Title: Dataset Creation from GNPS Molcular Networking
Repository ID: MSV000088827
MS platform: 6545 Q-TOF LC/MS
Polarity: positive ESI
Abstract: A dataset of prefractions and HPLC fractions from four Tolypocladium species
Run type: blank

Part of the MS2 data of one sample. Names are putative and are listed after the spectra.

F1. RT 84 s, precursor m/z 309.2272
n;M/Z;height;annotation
1;57.034;627;C3H5O+
2;59.049;999;C3H7O+
3;73.065;219;C4H9O+
4;117.093;360;
5;164.919;184;
6;175.130;110;
7;222.869;118;
8;223.040;63;
9;240.895;30;
F2. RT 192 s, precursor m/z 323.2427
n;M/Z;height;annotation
1;57.032;77;C3H5O+
2;59.049;999;C3H7O+
3;60.050;69;
4;112.112;136;
5;177.088;174;
6;203.179;107;C15H23+ loss of CH12O6
7;206.088;40;
8;298.853;33;
F3. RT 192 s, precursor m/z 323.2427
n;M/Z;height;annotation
1;59.049;999;C3H7O+
2;60.053;234;
3;83.050;222;C5H7O+
4;93.072;55;
5;121.097;75;
6;135.010;90;
7;139.073;168;
8;144.924;137;
F4. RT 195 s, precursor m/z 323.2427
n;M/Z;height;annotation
1;59.050;999;C3H7O+
2;60.054;89;
3;73.065;190;C4H9O+
4;176.999;151;
5;187.112;68;
6;268.116;50;
7;284.899;50;
F5. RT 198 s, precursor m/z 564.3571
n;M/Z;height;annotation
1;133.086;358;C6H13O3+
2;177.115;339;C11H15NO+•
3;547.331;999;C24H51O13+ loss of NH3
F6. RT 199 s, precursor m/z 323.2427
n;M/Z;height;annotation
1;57.033;410;C3H5O+
2;59.050;999;C3H7O+
3;64.970;129;
4;69.068;334;
5;72.081;364;
6;105.073;36;
7;136.074;175;
8;171.857;290;
9;187.828;59;
F7. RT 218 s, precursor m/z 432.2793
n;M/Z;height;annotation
1;59.045;119;
2;87.044;541;C4H7O2+
3;89.061;267;
4;99.046;325;
5;133.086;999;C6H13O3+
6;178.109;50;
7;291.115;340;
8;327.198;180;
9;415.248;219;
F8. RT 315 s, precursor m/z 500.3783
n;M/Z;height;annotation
1;57.033;201;C3H5O+
2;58.959;43;
3;59.049;999;C3H7O+
4;60.052;108;
5;136.119;49;
6;297.116;44;
7;335.170;26;
F9. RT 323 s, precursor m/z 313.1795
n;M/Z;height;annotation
1;67.054;999;C5H7+
2;97.064;614;C6H9O+
3;117.071;452;C9H9+ loss of C11H16O3
4;119.086;681;C9H11+ loss of C11H14O3
5;126.877;752;
6;130.042;613;C9H6O+•
7;131.086;482;C10H11+ loss of C10H14O3
8;146.102;586;
9;169.103;685;
10;179.085;746;C14H11+ loss of C6H14O3
11;183.082;512;
12;185.092;483;
13;210.124;595;C12H18O3+•
14;211.148;476;C16H19+ loss of C4H6O3
15;219.118;602;C17H15+ loss of C3H10O3
16;222.099;903;
17;253.155;716;
18;298.838;481;
F10. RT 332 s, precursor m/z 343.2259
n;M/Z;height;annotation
1;57.070;398;C4H9+
2;115.076;311;C6H11O2+
3;133.085;446;
4;157.065;390;C11H9O+ loss of C11H22O2
5;165.128;392;C11H17O+ loss of C11H14O2
6;169.100;946;
7;171.116;290;C13H15+ loss of C9H16O3
8;177.127;430;C12H17O+ loss of C10H14O2
9;203.143;605;C14H19O+ loss of C8H12O2
10;204.147;593;
11;219.137;430;C14H19O2+ loss of C8H12O
12;224.152;324;
13;225.163;692;C17H21+ loss of C5H10O3
14;235.154;459;
15;254.163;284;
16;279.214;322;
17;297.222;999;C21H29O+ loss of CH2O2
18;313.179;332;C20H25O3+ loss of C2H6
F11. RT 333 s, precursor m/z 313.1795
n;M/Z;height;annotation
1;57.069;272;C4H9+
2;67.054;341;C5H7+
3;81.070;434;C6H9+
4;91.055;713;
5;92.057;379;
6;103.053;394;C8H7+
7;115.054;808;C9H7+ loss of C11H18O3
8;116.062;999;C9H8+•
9;128.060;833;
10;131.085;456;C10H11+ loss of C10H14O3
11;156.092;355;
12;165.068;439;
13;173.085;275;
14;184.109;320;
15;186.094;330;
16;193.101;319;C15H13+ loss of C5H12O3
17;225.128;389;C16H17O+ loss of C4H8O2
18;237.123;322;
F12. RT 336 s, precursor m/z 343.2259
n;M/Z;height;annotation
1;89.060;327;
2;90.092;106;
3;95.084;269;
4;131.053;189;
5;143.086;258;C11H11+
6;145.102;255;C11H13+ loss of C11H18O3
7;159.118;103;
8;169.101;167;C13H13+ loss of C9H18O3
9;170.101;133;
10;203.144;153;
11;215.144;129;C15H19O+ loss of C7H12O2
12;223.149;215;C17H19+ loss of C5H12O3
13;225.163;197;C17H21+ loss of C5H10O3
14;227.144;149;C16H19O+ loss of C6H12O2
15;282.882;125;
16;297.222;999;C21H29O+ loss of CH2O2
17;311.202;154;
18;325.215;175;C22H29O2+ loss of H2O

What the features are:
F1 (309.2272): Ion C15H33O6+, likely [M+H]+ of C15H32O6; structure open. Likely class: Organooxygen compounds.
Possible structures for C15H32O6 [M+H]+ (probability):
- PPG (5), CC(O)COC(C)COC(C)COC(C)COC(C)CO: 28%
- CC(O)COCC(C)OC(C)COCC(C)OC(C)CO: 8%
- CC(O)COC(C)COCC(C)OCC(C)OCC(C)O: 4%
- OCCCOCCCOCCCOCCCOCCCO: 3%
- other: 57%
F2 (323.2427): Ion formula C16H35O6+; adduct and structure open. Another ion of the same compound would help confirm this.
F3 (323.2427): Ion formula C16H35O6+; adduct and structure open. Another ion of the same compound would help confirm this.
F4 (323.2427): Ion formula C16H35O6+; adduct and structure open. Another ion of the same compound would help confirm this.
F5 (564.3571): Ion formula C24H54NO13+; adduct and structure open. Likely class: Organooxygen compounds.
F6 (323.2427): Ion formula C16H35O6+; adduct and structure open. Another ion of the same compound would help confirm this.
F7 (432.2793): Ion formula C18H42NO10+; adduct and structure open.
F8 (500.3783): Ion formula C24H54NO9+; adduct and structure open. Another ion of the same compound would help confirm this.
F9 (313.1795): Ion formula C20H25O3+; adduct and structure open.
F10 (343.2259): Ion formula C22H31O3+; adduct and structure open.
F11 (313.1795): Ion formula C20H25O3+; adduct and structure open.
F12 (343.2259): Ion formula C22H31O3+; adduct and structure open.
